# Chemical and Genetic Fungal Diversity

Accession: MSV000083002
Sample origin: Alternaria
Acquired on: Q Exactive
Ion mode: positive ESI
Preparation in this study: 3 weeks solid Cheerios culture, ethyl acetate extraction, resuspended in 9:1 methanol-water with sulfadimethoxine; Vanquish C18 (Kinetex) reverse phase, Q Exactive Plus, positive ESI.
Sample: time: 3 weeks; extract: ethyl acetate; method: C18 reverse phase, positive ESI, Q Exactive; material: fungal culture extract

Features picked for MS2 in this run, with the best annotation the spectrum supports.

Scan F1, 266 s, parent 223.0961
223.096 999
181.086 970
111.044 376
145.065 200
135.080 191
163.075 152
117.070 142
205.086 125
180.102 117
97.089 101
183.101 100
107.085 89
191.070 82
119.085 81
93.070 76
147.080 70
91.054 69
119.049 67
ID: The ion is C12H15O4+.
Peaks: 91.054 = C7H7+; 93.070 = C7H9+; 107.085 = C8H11+; 111.044 = C6H7O2+; 117.070 = C9H9+; 119.049 = C8H7O+; 119.085 = C9H11+; 135.080 = C9H11O+ loss of C3H4O3; 145.065 = C10H9O+ loss of C2H6O3; 147.080 = C10H11O+ loss of C2H4O3; 163.075 = C10H11O2+ loss of C2H4O2; 181.086 = C10H13O3+ loss of C2H2O; 191.070 = C11H11O3+ loss of CH4O; 205.086 = C12H13O3+ loss of H2O; 223.096 = precursor

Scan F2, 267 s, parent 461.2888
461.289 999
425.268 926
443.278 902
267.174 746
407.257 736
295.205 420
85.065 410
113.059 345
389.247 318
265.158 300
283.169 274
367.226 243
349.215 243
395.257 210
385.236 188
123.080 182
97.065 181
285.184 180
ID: The ion is C27H41O6+.
Peaks: 85.065 = C5H9O+; 97.065 = C6H9O+; 113.059 = C6H9O2+; 123.080 = C8H11O+; 267.174 = C19H23O+; 283.169 = C19H23O2+; 285.184 = C19H25O2+; 295.205 = C21H27O+; 349.215 = C24H29O2+; 367.226 = C24H31O3+ loss of C3H10O3; 385.236 = C24H33O4+ loss of C3H8O2; 389.247 = C27H33O2+ loss of H8O4; 395.257 = C26H35O3+ loss of CH6O3; 407.257 = C27H35O3+ loss of 3 H2O; 425.268 = C27H37O4+ loss of 2 H2O; 443.278 = C27H39O5+ loss of H2O; 461.289 = precursor

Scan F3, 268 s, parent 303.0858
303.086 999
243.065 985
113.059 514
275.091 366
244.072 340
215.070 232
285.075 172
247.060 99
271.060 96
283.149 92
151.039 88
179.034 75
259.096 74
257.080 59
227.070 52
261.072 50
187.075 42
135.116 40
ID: Likely formula C16H14O6 ([M+H]+, ion C16H15O6+).
Peaks: 113.059 = C6H9O2+; 151.039 = C8H7O3+; 179.034 = C9H7O4+; 187.075 = C12H11O2+; 215.070 = C13H11O3+ loss of C3H4O3; 227.070 = C14H11O3+ loss of C2H4O3; 243.065 = C14H11O4+ loss of C2H4O2; 244.072 = C14H12O4+•; 247.060 = C13H11O5+ loss of C3H4O; 257.080 = C15H13O4+ loss of CH2O2; 259.096 = C15H15O4+ loss of CO2; 271.060 = C15H11O5+ loss of CH4O; 275.091 = C15H15O5+ loss of CO; 285.075 = C16H13O5+ loss of H2O; 303.086 = precursor

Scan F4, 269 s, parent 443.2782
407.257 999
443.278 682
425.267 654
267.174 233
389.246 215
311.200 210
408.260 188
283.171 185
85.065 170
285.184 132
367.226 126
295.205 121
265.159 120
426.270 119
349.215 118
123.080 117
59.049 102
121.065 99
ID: The ion is C27H39O5+.
Peaks: 59.049 = C3H7O+; 85.065 = C5H9O+; 121.065 = C8H9O+; 123.080 = C8H11O+; 265.159 = C19H21O+; 267.174 = C19H23O+; 285.184 = C19H25O2+; 295.205 = C21H27O+; 311.200 = C21H27O2+; 349.215 = C24H29O2+ loss of C3H10O3; 367.226 = C24H31O3+ loss of C3H8O2; 389.246 = C27H33O2+ loss of 3 H2O; 407.257 = C27H35O3+ loss of 2 H2O; 425.267 = C27H37O4+ loss of H2O; 443.278 = precursor

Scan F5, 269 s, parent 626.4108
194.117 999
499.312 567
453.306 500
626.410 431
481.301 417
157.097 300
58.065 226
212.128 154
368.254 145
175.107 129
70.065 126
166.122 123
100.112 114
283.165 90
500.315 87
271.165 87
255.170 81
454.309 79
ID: Likely formula C31H55N5O8 ([M+H]+, ion C31H56N5O8+). Class: Peptidomimetics.
Peaks: 58.065 = C3H8N+; 70.065 = C4H8N+; 100.112 = C6H14N+; 157.097 = C7H13N2O2+; 166.122 = C10H16NO+; 175.107 = C7H15N2O3+; 194.117 = C11H16NO2+; 212.128 = C11H18NO3+; 255.170 = C13H23N2O3+; 271.165 = C13H23N2O4+; 283.165 = C14H23N2O4+; 368.254 = C19H34N3O4+; 453.306 = C23H41N4O5+; 481.301 = C24H41N4O6+; 499.312 = C24H43N4O7+; 626.410 = precursor

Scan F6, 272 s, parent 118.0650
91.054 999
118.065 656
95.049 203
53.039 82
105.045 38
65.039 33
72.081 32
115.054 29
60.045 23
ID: The ion is C8H8N+.
Peaks: 53.039 = C4H5+ loss of C4H3N; 91.054 = C7H7+ loss of HCN; 118.065 = precursor

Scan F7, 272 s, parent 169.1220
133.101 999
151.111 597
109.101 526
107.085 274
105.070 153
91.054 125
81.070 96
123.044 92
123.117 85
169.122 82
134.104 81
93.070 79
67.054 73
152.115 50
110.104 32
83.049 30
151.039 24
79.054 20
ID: The ion is C10H17O2+.
Peaks: 67.054 = C5H7+; 81.070 = C6H9+ loss of C4H8O2; 91.054 = C7H7+ loss of C3H10O2; 93.070 = C7H9+ loss of C3H8O2; 105.070 = C8H9+ loss of C2H8O2; 107.085 = C8H11+ loss of C2H6O2; 109.101 = C8H13+ loss of C2H4O2; 123.117 = C9H15+ loss of CH2O2; 133.101 = C10H13+ loss of 2 H2O; 151.111 = C10H15O+ loss of H2O; 169.122 = precursor

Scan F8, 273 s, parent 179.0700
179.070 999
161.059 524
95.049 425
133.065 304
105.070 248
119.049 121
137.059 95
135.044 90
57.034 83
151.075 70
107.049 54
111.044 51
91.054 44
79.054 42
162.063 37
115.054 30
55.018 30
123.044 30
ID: Likely formula C10H10O3 ([M+H]+, ion C10H11O3+).
Peaks: 55.018 = C3H3O+; 57.034 = C3H5O+; 79.054 = C6H7+; 91.054 = C7H7+ loss of C3H4O3; 95.049 = C6H7O+ loss of C4H4O2; 105.070 = C8H9+ loss of C2H2O3; 107.049 = C7H7O+ loss of C3H4O2; 111.044 = C6H7O2+ loss of C4H4O; 115.054 = C9H7+ loss of CH2O2 + H2O; 119.049 = C8H7O+ loss of C2H4O2; 123.044 = C7H7O2+ loss of C3H4O; 133.065 = C9H9O+ loss of CH2O2; 135.044 = C8H7O2+ loss of C2H4O; 137.059 = C8H9O2+ loss of C2H2O; 151.075 = C9H11O2+ loss of CO; 161.059 = C10H9O2+ loss of H2O; 179.070 = precursor

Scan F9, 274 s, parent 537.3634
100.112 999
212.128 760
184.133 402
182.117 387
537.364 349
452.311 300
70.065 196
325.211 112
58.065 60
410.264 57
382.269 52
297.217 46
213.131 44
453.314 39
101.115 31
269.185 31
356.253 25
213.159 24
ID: Likely formula C28H48N4O6 ([M+H]+, ion C28H49N4O6+). Class: Peptidomimetics.
Peaks: 58.065 = C3H8N+; 70.065 = C4H8N+; 100.112 = C6H14N+; 182.117 = C10H16NO2+; 184.133 = C10H18NO2+; 212.128 = C11H18NO3+; 297.217 = C16H29N2O3+; 325.211 = C17H29N2O4+; 382.269 = C20H36N3O4+; 410.264 = C21H36N3O5+; 452.311 = C24H42N3O5+ loss of C4H7NO; 537.364 = precursor

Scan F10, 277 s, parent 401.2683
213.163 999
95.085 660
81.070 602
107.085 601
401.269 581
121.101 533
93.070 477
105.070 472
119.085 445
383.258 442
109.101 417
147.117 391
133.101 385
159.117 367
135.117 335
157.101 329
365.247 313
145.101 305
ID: The ion is C25H37O4+.
Peaks: 81.070 = C6H9+; 93.070 = C7H9+; 95.085 = C7H11+; 105.070 = C8H9+; 107.085 = C8H11+; 109.101 = C8H13+; 119.085 = C9H11+; 121.101 = C9H13+; 133.101 = C10H13+; 135.117 = C10H15+; 145.101 = C11H13+; 147.117 = C11H15+; 157.101 = C12H13+; 159.117 = C12H15+; 213.163 = C16H21+; 365.247 = C25H33O2+ loss of 2 H2O; 383.258 = C25H35O3+ loss of H2O; 401.269 = precursor

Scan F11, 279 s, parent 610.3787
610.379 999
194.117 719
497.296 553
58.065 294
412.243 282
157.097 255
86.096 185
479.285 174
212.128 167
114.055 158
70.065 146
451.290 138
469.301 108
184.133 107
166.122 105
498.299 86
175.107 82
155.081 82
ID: Likely formula C30H51N5O8 ([M+H]+, ion C30H52N5O8+). Class: Peptidomimetics.
Peaks: 58.065 = C3H8N+; 70.065 = C4H8N+; 86.096 = C5H12N+; 114.055 = C5H8NO2+; 155.081 = C7H11N2O2+; 157.097 = C7H13N2O2+; 166.122 = C10H16NO+; 175.107 = C7H15N2O3+; 184.133 = C10H18NO2+; 194.117 = C11H16NO2+; 212.128 = C11H18NO3+; 412.243 = C20H34N3O6+; 451.290 = C23H39N4O5+; 469.301 = C23H41N4O6+; 479.285 = C24H39N4O6+; 497.296 = C24H41N4O7+; 610.379 = precursor

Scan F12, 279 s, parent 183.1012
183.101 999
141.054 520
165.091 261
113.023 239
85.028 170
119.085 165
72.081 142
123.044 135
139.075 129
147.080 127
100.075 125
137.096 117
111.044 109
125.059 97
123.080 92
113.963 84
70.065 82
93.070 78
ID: Formula only (level 4): ion C10H15O3+; adduct uncertain.
Peaks: 85.028 = C4H5O2+ loss of C6H10O; 93.070 = C7H9+ loss of C3H6O3; 111.044 = C6H7O2+ loss of C4H8O; 113.023 = C5H5O3+ loss of C5H10; 119.085 = C9H11+ loss of CH2O2 + H2O; 123.044 = C7H7O2+ loss of C3H8O; 123.080 = C8H11O+ loss of C2H4O2; 125.059 = C7H9O2+ loss of C3H6O; 137.096 = C9H13O+ loss of CH2O2; 139.075 = C8H11O2+ loss of C2H4O; 141.054 = C7H9O3+ loss of C3H6; 147.080 = C10H11O+ loss of 2 H2O; 165.091 = C10H13O2+ loss of H2O; 183.101 = precursor

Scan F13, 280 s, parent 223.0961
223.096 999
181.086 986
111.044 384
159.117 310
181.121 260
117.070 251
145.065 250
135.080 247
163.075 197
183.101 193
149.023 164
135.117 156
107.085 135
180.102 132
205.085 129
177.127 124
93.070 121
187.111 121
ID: The ion is C12H15O4+.
Peaks: 93.070 = C7H9+; 107.085 = C8H11+; 111.044 = C6H7O2+; 117.070 = C9H9+; 135.080 = C9H11O+ loss of C3H4O3; 135.117 = C10H15+ loss of C2O4; 145.065 = C10H9O+ loss of C2H6O3; 149.023 = C8H5O3+ loss of C4H10O; 163.075 = C10H11O2+ loss of C2H4O2; 181.086 = C10H13O3+ loss of C2H2O; 205.085 = C12H13O3+ loss of H2O; 223.096 = precursor

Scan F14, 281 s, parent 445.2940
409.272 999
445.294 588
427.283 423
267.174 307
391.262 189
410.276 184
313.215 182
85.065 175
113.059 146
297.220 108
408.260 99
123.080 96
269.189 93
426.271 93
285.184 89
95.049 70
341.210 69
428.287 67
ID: The ion is C27H41O5+.
Peaks: 85.065 = C5H9O+; 95.049 = C6H7O+; 113.059 = C6H9O2+; 123.080 = C8H11O+; 267.174 = C19H23O+; 269.189 = C19H25O+; 285.184 = C19H25O2+; 297.220 = C21H29O+; 313.215 = C21H29O2+; 341.210 = C22H29O3+; 391.262 = C27H35O2+ loss of 3 H2O; 409.272 = C27H37O3+ loss of 2 H2O; 427.283 = C27H39O4+ loss of H2O; 445.294 = precursor

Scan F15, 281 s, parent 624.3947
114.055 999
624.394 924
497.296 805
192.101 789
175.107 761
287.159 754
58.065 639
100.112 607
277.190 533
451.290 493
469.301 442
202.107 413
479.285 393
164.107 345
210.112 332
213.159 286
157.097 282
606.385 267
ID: Likely formula C31H53N5O8 ([M+H]+, ion C31H54N5O8+). Class: Peptidomimetics.
Possible structures for C31H53N5O8 [M+H]+ (probability): CCC(C)C1NC(=O)C2CCCN2C(=O)C(CC(C)(C)O)OC(=O)CCNC(=O)C(C)N(C)C(=O)C(C(C)CC)N(C)C1=O 43%; something else 57%
Peaks: 58.065 = C3H8N+; 100.112 = C6H14N+; 114.055 = C5H8NO2+; 157.097 = C7H13N2O2+; 164.107 = C10H14NO+; 175.107 = C7H15N2O3+; 192.101 = C11H14NO2+; 202.107 = C9H16NO4+; 210.112 = C11H16NO3+; 213.159 = C11H21N2O2+; 277.190 = C16H25N2O2+; 287.159 = C13H23N2O5+; 451.290 = C23H39N4O5+; 469.301 = C23H41N4O6+; 479.285 = C24H39N4O6+; 497.296 = C24H41N4O7+; 606.385 = C31H52N5O7+ loss of H2O; 624.394 = precursor

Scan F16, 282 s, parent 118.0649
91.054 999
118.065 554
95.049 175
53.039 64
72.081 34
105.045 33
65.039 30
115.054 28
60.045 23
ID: The ion is C8H8N+.
Peaks: 53.039 = C4H5+ loss of C4H3N; 91.054 = C7H7+ loss of HCN; 118.065 = precursor

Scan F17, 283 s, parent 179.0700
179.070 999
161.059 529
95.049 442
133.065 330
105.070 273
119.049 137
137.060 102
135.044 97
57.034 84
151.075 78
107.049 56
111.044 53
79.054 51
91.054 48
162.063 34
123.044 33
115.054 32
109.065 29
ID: The ion is C10H11O3+.
Peaks: 57.034 = C3H5O+; 79.054 = C6H7+; 91.054 = C7H7+ loss of C3H4O3; 95.049 = C6H7O+ loss of C4H4O2; 105.070 = C8H9+ loss of C2H2O3; 107.049 = C7H7O+ loss of C3H4O2; 109.065 = C7H9O+ loss of C3H2O2; 111.044 = C6H7O2+ loss of C4H4O; 115.054 = C9H7+ loss of CH2O2 + H2O; 119.049 = C8H7O+ loss of C2H4O2; 123.044 = C7H7O2+ loss of C3H4O; 133.065 = C9H9O+ loss of CH2O2; 135.044 = C8H7O2+ loss of C2H4O; 137.060 = C8H9O2+ loss of C2H2O; 151.075 = C9H11O2+ loss of CO; 161.059 = C10H9O2+ loss of H2O; 179.070 = precursor

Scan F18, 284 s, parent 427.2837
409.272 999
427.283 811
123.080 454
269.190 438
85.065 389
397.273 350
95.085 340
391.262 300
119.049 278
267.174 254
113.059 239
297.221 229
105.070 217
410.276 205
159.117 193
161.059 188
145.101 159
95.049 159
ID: Level 4: C27H39O4+. Co-elutes with F14, which gives this ion as a fragment: possibly formed in the source.
Peaks: 85.065 = C5H9O+; 95.049 = C6H7O+; 95.085 = C7H11+; 105.070 = C8H9+; 113.059 = C6H9O2+; 119.049 = C8H7O+; 123.080 = C8H11O+; 145.101 = C11H13+; 159.117 = C12H15+; 161.059 = C10H9O2+; 267.174 = C19H23O+; 269.190 = C19H25O+; 297.221 = C21H29O+; 391.262 = C27H35O2+ loss of 2 H2O; 397.273 = C26H37O3+ loss of CH2O; 409.272 = C27H37O3+ loss of H2O; 427.283 = precursor

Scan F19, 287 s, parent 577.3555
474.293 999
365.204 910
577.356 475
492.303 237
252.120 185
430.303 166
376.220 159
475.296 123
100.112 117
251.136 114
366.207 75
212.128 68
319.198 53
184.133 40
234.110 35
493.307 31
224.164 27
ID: Likely formula C28H50N4O7 ([M+Na]+, ion C28H50N4NaO7+).
Peaks: 100.112 = C6H14N+; 212.128 = C11H18NO3+; 251.136 = C11H20N2NaO3+; 252.120 = C11H19NNaO4+; 319.198 = C16H28N2NaO3+; 376.220 = C18H31N3NaO4+; 430.303 = C23H41N3NaO3+; 474.293 = C24H41N3NaO5+; 492.303 = C24H43N3NaO6+ loss of C4H7NO; 577.356 = precursor

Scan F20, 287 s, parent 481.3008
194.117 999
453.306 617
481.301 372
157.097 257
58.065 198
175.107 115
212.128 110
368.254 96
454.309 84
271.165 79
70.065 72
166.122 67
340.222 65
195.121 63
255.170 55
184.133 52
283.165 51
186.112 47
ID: Likely formula C24H40N4O6 ([M+H]+, ion C24H41N4O6+). Class: Peptidomimetics.
Peaks: 58.065 = C3H8N+; 70.065 = C4H8N+; 157.097 = C7H13N2O2+; 166.122 = C10H16NO+; 175.107 = C7H15N2O3+; 184.133 = C10H18NO2+; 186.112 = C9H16NO3+; 194.117 = C11H16NO2+; 212.128 = C11H18NO3+; 255.170 = C13H23N2O3+; 271.165 = C13H23N2O4+; 283.165 = C14H23N2O4+; 340.222 = C17H30N3O4+; 368.254 = C19H34N3O4+; 453.306 = C23H41N4O5+ loss of CO; 481.301 = precursor
